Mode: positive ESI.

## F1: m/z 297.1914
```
* 59.0491; 295 (C3H7O+)
* 87.0440; 57 (C4H7O2+)
* 89.0597; 999 (C4H9O2+)
* 133.0861; 201
```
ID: Ion C13H29O7+, likely [M+H]+ of C13H28O7; structure open. Likely class: Organooxygen compounds. Estimated probability 0.99. RT 3.2 min.
Ranked candidates for C13H28O7 [M+H]+: hexaethylene glycol monomethyl ether, COCCOCCOCCOCCOCCOCCO (19%) | CC(CO)OCCOCCOCCOCCOCCO (in silico) (11%) | OCCCOCCOCCOCCOCCOCCO (10%) | CC(O)COCCOCCOCCOCCOCCO (9%) | none of these (51%)

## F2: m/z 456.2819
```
* 70.0651; 999 (C4H8N+)
* 72.0807; 172 (C4H10N+)
* 86.0963; 171 (C5H12N+)
* 127.0865; 170 (C6H11N2O+)
* 129.1022; 90 (C6H13N2O+)
* 155.0814; 138 (C7H11N2O2+)
* 169.1335; 724 (C9H17N2O+)
* 171.1129; 58 (C8H15N2O2+)
* 189.1234; 57 (C8H17N2O3+)
* 197.1284; 231 (C10H17N2O2+)
* 226.1552; 92 (C11H20N3O2+)
* 229.1550; 58 (C11H21N2O3+)
* 254.1501; 69 (C12H20N3O3+)
* 268.1658; 54 (C13H22N3O3+)
* 286.1764; 289 (C13H24N3O4+)
* 309.0733; 280
* 339.2390; 124 (C17H31N4O3+)
* 343.1971; 62 (C15H27N4O5+)
```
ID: Ion C21H38N5O6+, likely [M+H]+ of C21H37N5O6; structure open. Likely class: Polypeptides. Estimated probability 0.99. RT 3.2 min.

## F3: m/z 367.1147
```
* 70.0650; 999 (C4H8N+)
* 72.0806; 483 (C4H10N+)
* 74.0599; 355 (C3H8NO+)
* 84.0443; 167 (C4H6NO+)
* 84.0807; 660 (C5H10N+)
* 86.0963; 619 (C5H12N+)
* 110.0713; 269
* 120.0443; 546 (C7H6NO+)
* 120.0806; 115 (C8H10N+)
* 129.1023; 386 (C6H13N2O+)
* 130.0862; 193 (C6H12NO2+)
* 141.1022; 107 (C7H13N2O+)
* 147.1129; 108
* 169.1339; 391
* 202.0728; 418 (C11H10N2O2+•)
* 204.0885; 183 (C11H12N2O2+•)
* 204.1351; 159
* 248.0785; 197 (C12H12N2O4+•)
```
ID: C16H19N2O8+ fits the precursor and fragments; [M+H]+ of C16H18N2O8. Structure not assigned. RT 3.2 min.

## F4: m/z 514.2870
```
* 70.0651; 999 (C4H8N+)
* 72.0807; 119 (C4H10N+)
* 86.0963; 74 (C5H12N+)
* 127.0866; 73 (C6H11N2O+)
* 132.1018; 66 (C6H14NO2+)
* 155.0814; 325 (C7H11N2O2+)
* 159.0764; 90 (C6H11N2O3+)
* 169.1336; 274 (C9H17N2O+)
* 187.0714; 112 (C7H11N2O4+)
* 197.1284; 240 (C10H17N2O2+)
* 243.1342; 239 (C11H19N2O4+)
* 254.1501; 76 (C12H20N3O3+)
* 256.1293; 104 (C11H18N3O4+)
* 284.1245; 549 (C12H18N3O5+)
* 302.1350; 80 (C12H20N3O6+)
* 383.1927; 171 (C17H27N4O6+)
* 415.2189; 443 (C18H31N4O7+)
* 514.2861; 231 (precursor)
```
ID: Ion C23H40N5O8+, likely [M+H]+ of C23H39N5O8; structure open. Estimated probability 0.98. RT 3.2 min.
Ranked candidates for C23H39N5O8 [M+H]+: CC(C)CC(NC(=O)C(CCC(=O)O)NC(=O)CNC(=O)C1CCCN1C(=O)C(N)C(C)C)C(=O)O (in silico) (9%) | CCC(C)C(NC(=O)C(CCC(=O)O)NC(=O)CNC(=O)C1CCCN1C(=O)C(N)C(C)C)C(=O)O (in silico) (4%) | none of these (87%)

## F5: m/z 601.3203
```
* 84.0444; 80 (C4H6NO+)
* 84.0807; 191 (C5H10N+)
* 86.0599; 130 (C4H8NO+)
* 86.0963; 471 (C5H12N+)
* 110.0711; 95 (C5H8N3+)
* 115.0863; 86 (C5H11N2O+)
* 120.0807; 104 (C8H10N+)
* 122.0715; 103 (C6H8N3+)
* 129.1022; 190 (C6H13N2O+)
* 159.0767; 96 (C6H11N2O3+)
* 171.0767; 92 (C7H11N2O3+)
* 173.0927; 103 (C7H13N2O3+)
* 183.1495; 999 (C10H19N2O+)
* 211.1447; 495 (C11H19N2O2+)
* 244.1306; 107
* 314.1712; 90 (C14H24N3O5+)
* 316.1878; 889
* 429.1734; 91 (C16H25N6O8+)
```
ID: Ion C26H45N6O10+, likely [M+H]+ of C26H44N6O10; structure open. Estimated probability 0.97. RT 3.2 min.

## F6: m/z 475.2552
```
* 70.0651; 999 (C4H8N+)
* 72.0807; 135 (C4H10N+)
* 86.0964; 58 (C5H12N+)
* 98.0600; 65 (C5H8NO+)
* 116.0705; 308 (C5H10NO2+)
* 126.0549; 32
* 136.0757; 594 (C8H10NO+)
* 169.1335; 531 (C9H17N2O+)
* 197.1284; 471 (C10H17N2O2+)
* 233.1286; 587 (C13H17N2O2+)
* 261.1235; 294 (C14H17N2O3+)
* 279.1342; 283 (C14H19N2O4+)
* 360.1917; 174 (C19H26N3O4+)
* 376.1868; 103 (C19H26N3O5+)
* 475.2542; 100 (precursor)
```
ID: Ion C24H35N4O6+, likely [M+H]+ of C24H34N4O6; structure open. Likely class: Polypeptides. Estimated probability 0.95. RT 3.3 min.
Ranked candidates for C24H34N4O6 [M+H]+: CC(C)C(N)C(=O)N1CCCC1C(=O)NC(Cc1ccc(O)cc1)C(=O)N1CCCC1C(=O)O (in silico) (19%) | none of these (81%)

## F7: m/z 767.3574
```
* 133.0608; 86 (C4H9N2O3+)
* 195.1131; 272 (C10H15N2O2+)
* 227.1032; 365
* 246.1455; 92
* 278.1145; 178
* 296.1248; 301
* 296.1619; 304
* 324.1562; 999
* 340.1879; 109
* 393.1785; 123
* 409.2462; 209
* 437.2409; 257
* 472.2410; 91
* 522.2200; 557
* 552.2676; 104
* 569.2941; 585
* 607.3099; 82
* 635.3044; 168 (C29H43N6O10+)
```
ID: Ion C33H51N8O13+, likely [M+H]+ of C33H50N8O13; structure open. Likely class: Polypeptides. Estimated probability 0.93. RT 3.3 min.

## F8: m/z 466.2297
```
* 70.0651; 113 (C4H8N+)
* 72.0807; 34
* 86.0963; 76 (C5H12N+)
* 110.0712; 999 (C5H8N3+)
* 116.0705; 38
* 156.0767; 59 (C6H10N3O2+)
* 235.1191; 146 (C11H15N4O2+)
* 253.1294; 61
* 351.1661; 131 (C16H23N4O5+)
* 466.2293; 34 (precursor)
```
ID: Ion C21H32N5O7+, likely [M+H]+ of C21H31N5O7; structure open. Estimated probability 0.99. RT 3.3 min.

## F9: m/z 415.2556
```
* 69.0698; 58 (C5H9+)
* 70.0650; 909 (C4H8N+)
* 72.0807; 248 (C4H10N+)
* 84.0443; 74 (C4H6NO+)
* 84.0807; 229 (C5H10N+)
* 86.0963; 588 (C5H12N+)
* 98.0964; 145 (C6H12N+)
* 112.1119; 59 (C7H14N+)
* 122.0712; 62 (C6H8N3+)
* 129.1023; 207 (C6H13N2O+)
* 141.1386; 71 (C8H17N2+)
* 144.0809; 104 (C10H10N+)
* 155.1180; 397 (C8H15N2O+)
* 157.0974; 87 (C7H13N2O2+)
* 169.1339; 621 (C9H17N2O+)
* 171.0923; 101 (C11H11N2+)
* 183.1132; 122 (C9H15N2O2+)
* 197.1290; 999 (C10H17N2O2+)
```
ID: Ion C19H35N4O6+, likely [M+H]+ of C19H34N4O6; structure open. Estimated probability 0.96. RT 3.3 min.

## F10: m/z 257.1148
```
* 56.0495; 40 (C3H6N+)
* 70.0651; 185 (C4H8N+)
* 84.0443; 68 (C4H6NO+)
* 84.0806; 74
* 86.0963; 61
* 120.0807; 47 (C8H10N+)
* 121.0647; 270 (C8H9O+)
* 130.0651; 446 (C9H8N+)
* 137.1073; 68
* 143.0729; 242
* 145.0759; 160 (C9H9N2+)
* 146.0841; 48 (C9H10N2+•)
* 148.0760; 58 (C9H10NO+)
* 157.0753; 33 (C10H9N2+)
* 178.0419; 224
* 212.0933; 115 (C11H10N5+)
* 214.1092; 37 (C11H12N5+)
* 257.1145; 999 (precursor)
```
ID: Ion C12H13N6O+, likely [M+H]+ of C12H12N6O; structure open. Estimated probability 0.94. RT 3.3 min.

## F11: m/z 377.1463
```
* 69.0335; 139 (C4H5O+)
* 71.0491; 42 (C4H7O+)
* 81.0335; 45 (C5H5O+)
* 99.0441; 71 (C5H7O2+)
* 172.0872; 91 (C10H10N3+)
* 216.0771; 62 (C11H10N3O2+)
* 243.0880; 999 (C12H11N4O2+ (piece *n1c2nc(=O)[nH]c(=O)c-2nc2cc(C)c(C)cc21))
* 377.1464; 219 (precursor)
```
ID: [M+H]+, C17H20N4O6, Cc1cc2nc3c(=O)[nH]c(=O)nc-3n(CC(O)C(O)C(O)CO)c2cc1C, Riboflavin [level 2]. Belongs to Organoheterocyclic compounds > Pteridines and derivatives. RT 3.3 min.

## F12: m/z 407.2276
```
* 70.0651; 87 (C4H8N+)
* 84.0807; 61 (C5H10N+)
* 86.0963; 127 (C5H12N+)
* 129.1021; 62 (C6H13N2O+)
* 138.0524; 48 (C5H9NNaO2+)
* 195.0740; 34
* 211.1053; 370 (C8H16N2NaO3+)
* 308.1580; 999 (C13H23N3NaO4+)
* 407.2262; 460 (precursor)
```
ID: Ion C18H32N4NaO5+, likely [M+Na]+ of C18H32N4O5; structure open. Likely class: Polypeptides. Estimated probability 0.97. RT 3.3 min.
Ranked candidates for C18H32N4O5 [M+Na]+: CCC(C)C(N)C(=O)NCC(=O)N1CCCC1C(=O)NC(C(=O)O)C(C)C (in silico) (12%) | CC(C)CC(N)C(=O)NCC(=O)N1CCCC1C(=O)NC(C(=O)O)C(C)C (in silico) (12%) | none of these (76%)

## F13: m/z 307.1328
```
* 70.0650; 47 (C4H8N+)
* 74.0599; 285 (C3H8NO+)
* 84.0443; 932 (C4H6NO+)
* 86.0963; 999 (C5H12N+)
* 111.0551; 46 (C5H7N2O+)
* 113.1072; 41 (C6H13N2+)
* 132.1019; 128 (C6H14NO2+)
* 141.1022; 63 (C7H13N2O+)
* 148.0426; 171 (C5H10NO2S+)
* 169.1336; 112 (C9H17N2O+)
* 176.0376; 190 (C6H10NO3S+)
* 197.1284; 575 (C10H17N2O2+)
* 215.1391; 85 (C10H19N2O3+)
* 225.1237; 58 (C11H17N2O3+)
* 243.1340; 176 (C11H19N2O4+)
```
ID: Ion C12H23N2O5S+, likely [M+H]+ of C12H22N2O5S; structure open. Likely class: Carboxylic acids and derivatives. Estimated probability 1.00. RT 3.3 min.

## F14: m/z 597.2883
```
* 84.0444; 176 (C4H6NO+)
* 86.0964; 52 (C5H12N+)
* 101.0710; 125 (C4H9N2O+)
* 132.1019; 44 (C6H14NO2+)
* 181.0972; 35
* 183.1493; 90 (C10H19N2O+)
* 229.1549; 999 (C11H21N2O3+)
* 241.0822; 88
* 369.1406; 116 (C15H21N4O7+)
```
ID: Ion C26H41N6O10+, likely [M+H]+ of C26H40N6O10; structure open. Estimated probability 0.96. RT 3.3 min.
Ranked candidates for C26H40N6O10 [M+H]+: CCC(C)C(NC(=O)C1CCCN1C(=O)C(CCC(N)=O)NC(=O)C(CCC(=O)O)NC(=O)C1CCC(=O)N1)C(=O)O (in silico) (11%) | CC(C)CC(NC(=O)C1CCCN1C(=O)C(CCC(N)=O)NC(=O)C(CCC(=O)O)NC(=O)C1CCC(=O)N1)C(=O)O (in silico) (3%) | none of these (86%)

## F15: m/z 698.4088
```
* 143.1203; 83
* 171.1158; 111
* 183.1525; 697
* 199.1113; 116 (C14H15O+)
* 211.1479; 492 (C16H19+)
* 215.1430; 133 (C15H19O+)
* 217.1224; 733 (C14H17O2+)
* 268.1710; 167
* 294.1873; 272 (C9H24N7O4+)
* 300.1614; 71 (C7H22N7O6+)
* 312.1982; 999 (C9H26N7O5+)
* 318.1722; 422
* 365.2255; 87
* 383.2372; 205
* 454.3120; 64
* 482.3067; 376
* 510.3023; 73
* 528.3127; 566 (C23H42N7O7+)
```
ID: Ion C32H56N7O10+, likely [M+H]+ of C32H55N7O10; structure open. Likely class: Polypeptides. Estimated probability 0.97. RT 3.3 min.

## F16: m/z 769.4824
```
* 127.0866; 47 (C6H11N2O+)
* 155.0815; 49 (C7H11N2O2+)
* 215.1392; 999 (C10H19N2O3+)
* 268.1660; 33
* 272.1610; 193
* 339.2388; 31
* 385.2451; 574
```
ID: The ion is C36H65N8O10+. Likely class: Polypeptides. Estimated probability 0.99. RT 3.3 min.

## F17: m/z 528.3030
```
* 72.0807; 110 (C4H10N+)
* 84.0442; 60 (C4H6NO+)
* 84.0807; 84 (C5H10N+)
* 86.0963; 228 (C5H12N+)
* 129.1021; 95 (C6H13N2O+)
* 171.1126; 125 (C8H15N2O2+)
* 183.1491; 834 (C10H19N2O+)
* 199.1076; 208 (C9H15N2O3+)
* 211.1441; 474 (C11H19N2O2+)
* 215.1390; 196 (C10H19N2O3+)
* 217.1183; 999 (C9H17N2O4+)
* 226.1182; 60 (C10H16N3O3+)
* 229.1551; 64 (C11H21N2O3+)
* 268.1657; 112 (C13H22N3O3+)
* 300.1559; 102 (C13H22N3O5+)
* 312.1917; 564 (C15H26N3O4+)
* 318.1657; 373 (C13H24N3O6+)
* 528.3028; 116 (precursor)
```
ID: Ion C24H42N5O8+, likely [M+H]+ of C24H41N5O8; structure open. Likely class: Polypeptides. Estimated probability 0.98. RT 3.4 min.
Ranked candidates for C24H41N5O8 [M+H]+: CC(C)CC(NC(=O)C1CCCN1)C(=O)NC(C(=O)N1CCCC1C(=O)NC(C(=O)O)C(C)O)C(C)O (in silico) (13%) | CCC(C)C(NC(=O)C1CCCN1)C(=O)NC(C(=O)N1CCCC1C(=O)NC(C(=O)O)C(C)O)C(C)O (in silico) (5%) | none of these (82%)

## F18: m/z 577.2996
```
* 86.0964; 203 (C5H12N+)
* 110.0713; 161 (C5H8N3+)
* 120.0807; 47 (C8H10N+)
* 127.0867; 549 (C6H11N2O+)
* 136.0758; 999 (C8H10NO+)
* 155.0816; 333 (C7H11N2O2+)
* 156.0769; 235 (C6H10N3O2+)
* 181.0974; 373 (C9H13N2O2+)
* 183.1496; 145 (C10H19N2O+)
* 212.1034; 227 (C9H14N3O3+)
* 229.1551; 725 (C11H21N2O3+)
* 275.1029; 124
* 286.1768; 823 (C13H24N3O4+)
* 292.1299; 400 (C14H18N3O4+)
* 349.1507; 123 (C16H21N4O5+)
* 366.2137; 104
* 396.2255; 48
* 577.3014; 93 (precursor)
```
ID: Ion C27H41N6O8+, likely [M+H]+ of C27H40N6O8; structure open. Likely class: Polypeptides. Estimated probability 0.93. RT 3.4 min.

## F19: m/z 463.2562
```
* 70.0650; 999 (C4H8N+)
* 72.0807; 73 (C4H10N+)
* 86.0963; 292 (C5H12N+)
* 110.0713; 109 (C5H8N3+)
* 120.0807; 61 (C8H10N+)
* 129.1024; 62 (C6H13N2O+)
* 136.0758; 231 (C8H10NO+)
* 141.1023; 120 (C7H13N2O+)
* 145.0610; 69 (C5H9N2O3+)
* 169.0974; 75 (C8H13N2O2+)
* 183.1497; 267 (C10H19N2O+)
* 189.0331; 190
* 211.1447; 160 (C11H19N2O2+)
* 223.0607; 97
* 233.1294; 214 (C13H17N2O2+)
* 253.1193; 127 (C12H17N2O4+)
* 261.1241; 73 (C14H17N2O3+)
* 350.1725; 144
```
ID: Ion C23H35N4O6+, likely [M+H]+ of C23H34N4O6; structure open. Likely class: Polypeptides. Estimated probability 1.00. RT 3.4 min.

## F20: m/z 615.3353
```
* 84.0444; 45 (C4H6NO+)
* 84.0808; 94 (C5H10N+)
* 86.0965; 291 (C5H12N+)
* 110.0713; 81 (C5H8N3+)
* 120.0808; 53 (C8H10N+)
* 129.1023; 124 (C6H13N2O+)
* 136.0758; 65 (C8H10NO+)
* 159.0768; 88 (C6H11N2O3+)
* 183.1495; 999 (C10H19N2O+)
* 187.0723; 55
* 211.1445; 514 (C11H19N2O2+)
* 215.1393; 129 (C10H19N2O3+)
* 217.1187; 44
* 244.1293; 117 (C10H18N3O4+)
* 312.1924; 101 (C15H26N3O4+)
* 330.2029; 842 (C15H28N3O5+)
* 370.9761; 48
* 496.2769; 47 (C23H38N5O7+)
```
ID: Ion C27H47N6O10+, likely [M+H]+ of C27H46N6O10; structure open. Estimated probability 0.98. RT 3.4 min.

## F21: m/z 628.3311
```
* 127.0866; 68 (C6H11N2O+)
* 132.1019; 30
* 155.0815; 237 (C7H11N2O2+)
* 159.0765; 39
* 186.1237; 149 (C8H16N3O2+)
* 187.0714; 64 (C7H11N2O4+)
* 197.1284; 54 (C10H17N2O2+)
* 243.1341; 167
* 256.1293; 68
* 284.1245; 468
* 302.1350; 62
* 318.1660; 42
* 369.2133; 31
* 397.2085; 48
* 415.2187; 999 (C18H31N4O7+)
```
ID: Ion C27H46N7O10+, likely [M+H]+ of C27H45N7O10; structure open. Estimated probability 0.98. RT 3.4 min.
Ranked candidates for C27H45N7O10 [M+H]+: CCC(C)C(NC(=O)C(CCC(=O)O)NC(=O)CNC(=O)C1CCCN1C(=O)C(NC(=O)C(N)CC(N)=O)C(C)C)C(=O)O (in silico) (8%) | CC(C)CC(NC(=O)C(CCC(=O)O)NC(=O)CNC(=O)C1CCCN1C(=O)C(NC(=O)C(N)CC(N)=O)C(C)C)C(=O)O (in silico) (3%) | none of these (89%)

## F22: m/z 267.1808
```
* 59.0491; 712 (C3H7O+)
* 70.0650; 51
* 87.0439; 71 (C4H7O2+)
* 89.0596; 999 (C4H9O2+)
* 103.0753; 51 (C5H11O2+)
* 123.0792; 31
* 124.0869; 35
* 133.0860; 66
* 150.0551; 46
```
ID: Ion C12H27O6+, likely [M+H]+ of C12H26O6; structure open. Likely class: Organooxygen compounds. Estimated probability 0.97. RT 3.4 min.
Ranked candidates for C12H26O6 [M+H]+: CC(O)COCCOCCOCCOCC(C)O (8%) | CC(CO)OCCOCCOCCOC(C)CO (5%) | OCCCOCCOCCOCCOCCCO (5%) | CC(CO)OCC(C)OCCOCCOCCO (in silico) (4%) | CC(O)COC(C)COCCOCCOCCO (in silico) (3%) | none of these (75%)

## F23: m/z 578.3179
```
* 86.0963; 90 (C5H12N+)
* 136.0757; 175 (C8H10NO+)
* 183.1491; 858 (C10H19N2O+)
* 201.1233; 32
* 211.1441; 514 (C11H19N2O2+)
* 219.1340; 106 (C9H19N2O4+)
* 229.1547; 66 (C11H21N2O3+)
* 235.1442; 165 (C13H19N2O2+)
* 263.1391; 45 (C14H19N2O3+)
* 298.1763; 103 (C14H24N3O4+)
* 316.1865; 999 (C14H26N3O5+)
```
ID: Ion C28H44N5O8+, likely [M+H]+ of C28H43N5O8; structure open. Estimated probability 0.99. RT 3.5 min.

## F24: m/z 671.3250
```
* 84.0440; 50 (C4H6NO+)
* 86.0597; 55 (C4H8NO+)
* 86.0961; 116 (C5H12N+)
* 98.0596; 51 (C5H8NO+)
* 171.0759; 52 (C7H11N2O3+)
* 195.1123; 59 (C10H15N2O2+)
* 197.1283; 59 (C10H17N2O2+)
* 199.1072; 77 (C9H15N2O3+)
* 227.1025; 207 (C10H15N2O4+)
* 243.1338; 75 (C11H19N2O4+)
* 244.1290; 58 (C10H18N3O4+)
* 296.1236; 50 (C13H18N3O5+)
* 310.2133; 49 (C16H28N3O3+)
* 324.1559; 135 (C15H22N3O5+)
* 342.1663; 112 (C15H24N3O6+)
* 358.1971; 276 (C16H28N3O6+)
* 359.1914; 48
* 455.2499; 999
```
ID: Ion C29H47N6O12+, likely [M+H]+ of C29H46N6O12; structure open. Likely class: Polypeptides. Estimated probability 0.96. RT 3.5 min.

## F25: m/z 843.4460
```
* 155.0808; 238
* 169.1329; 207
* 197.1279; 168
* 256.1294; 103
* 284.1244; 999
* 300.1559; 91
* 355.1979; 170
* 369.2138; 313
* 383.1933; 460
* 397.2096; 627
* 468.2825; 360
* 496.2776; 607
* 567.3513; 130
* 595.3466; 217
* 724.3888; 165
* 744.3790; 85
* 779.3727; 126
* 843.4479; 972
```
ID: No annotation. RT 3.5 min.

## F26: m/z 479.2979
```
* 70.0651; 282 (C4H8N+)
* 72.0807; 32
* 84.0807; 32
* 86.0963; 105 (C5H12N+)
* 110.0713; 558 (C5H8N3+)
* 120.0808; 44 (C8H10N+)
* 178.1341; 195 (C10H16N3+)
* 206.1290; 47 (C11H16N3O+)
* 223.1558; 936 (C11H19N4O+)
* 229.1552; 329 (C11H21N2O3+)
* 251.1507; 999 (C12H19N4O2+)
```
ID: The ion is C23H39N6O5+. Likely class: Polypeptides. Estimated probability 0.99. RT 3.5 min.

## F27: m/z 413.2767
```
* 70.0651; 999 (C4H8N+)
* 72.0807; 116 (C4H10N+)
* 86.0964; 283 (C5H12N+)
* 98.0600; 55 (C5H8NO+)
* 116.0706; 58 (C5H10NO2+)
* 141.1023; 110 (C7H13N2O+)
* 169.0974; 96 (C8H13N2O2+)
* 169.1338; 100 (C9H17N2O+)
* 175.1192; 42 (C6H15N4O2+)
* 183.1495; 257 (C10H19N2O+)
* 197.1286; 48 (C10H17N2O2+)
* 201.1238; 113 (C9H17N2O3+)
* 211.1444; 103 (C11H19N2O2+)
* 217.1340; 127 (C13H17N2O+)
* 245.1288; 45
* 270.1606; 93
* 298.1556; 253
* 300.1951; 76 (C19H26NO2+)
```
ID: Ion C20H37N4O5+, likely [M+H]+ of C20H36N4O5; structure open. Likely class: Polypeptides. Estimated probability 0.91. RT 3.5 min.

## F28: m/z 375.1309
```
* 69.0335; 166 (C4H5O+)
* 70.0651; 937 (C4H8N+)
* 73.0284; 239 (C3H5O2+)
* 84.0444; 131 (C4H6NO+)
* 84.0808; 224 (C5H10N+)
* 85.0284; 234 (C4H5O2+)
* 97.0285; 442 (C5H5O2+)
* 115.0390; 117 (C5H7O3+)
* 129.1023; 163 (C6H13N2O+)
* 147.1129; 156
* 167.0817; 533 (C8H11N2O2+)
* 172.0872; 126 (C10H10N3+)
* 185.0923; 188 (C8H13N2O3+)
* 217.1339; 129 (C13H17N2O+)
* 243.0880; 999 (C12H11N4O2+)
* 244.1659; 316
* 285.0988; 197 (C14H13N4O3+)
* 375.1304; 142 (precursor)
```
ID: Ion C17H19N4O6+, likely [M+H]+ of C17H18N4O6; structure open. Likely class: Pteridines and derivatives. Estimated probability 0.98. RT 3.5 min.

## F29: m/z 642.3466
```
* 86.0964; 35
* 115.0867; 246 (C5H11N2O+)
* 118.0863; 71 (C5H12NO2+)
* 143.1180; 40 (C7H15N2O+)
* 198.1239; 182 (C9H16N3O2+)
* 226.1191; 985 (C10H16N3O3+)
* 229.1188; 49
* 241.0826; 36
* 258.1089; 56
* 327.1671; 32
* 355.1616; 380
* 357.1770; 116
* 373.1717; 30
* 375.1882; 40 (C15H27N4O7+)
* 454.2299; 43 (C20H32N5O7+)
* 455.2141; 108 (C20H31N4O8+)
* 472.2403; 999 (C20H34N5O8+)
* 525.2664; 69 (C23H37N6O8+)
```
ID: Ion C28H48N7O10+, likely [M+H]+ of C28H47N7O10; structure open. Likely class: Polypeptides. Estimated probability 1.00. RT 3.5 min.
Ranked candidates for C28H47N7O10 [M+H]+: CCC(C)C(NC(=O)CN)C(=O)N1CCCC1C(=O)NC(CCC(N)=O)C(=O)NC(CCC(=O)O)C(=O)NC(C(=O)O)C(C)C (in silico) (10%) | none of these (90%)

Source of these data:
Organism or sample type: Escherichia coli
MS platform: Orbitrap ID-X
Study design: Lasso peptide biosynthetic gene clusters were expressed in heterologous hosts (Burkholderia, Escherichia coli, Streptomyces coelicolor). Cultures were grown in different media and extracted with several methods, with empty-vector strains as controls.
Method: Orbitrap ID-X LC-MS/MS
Extract: XAD resin
Dataset: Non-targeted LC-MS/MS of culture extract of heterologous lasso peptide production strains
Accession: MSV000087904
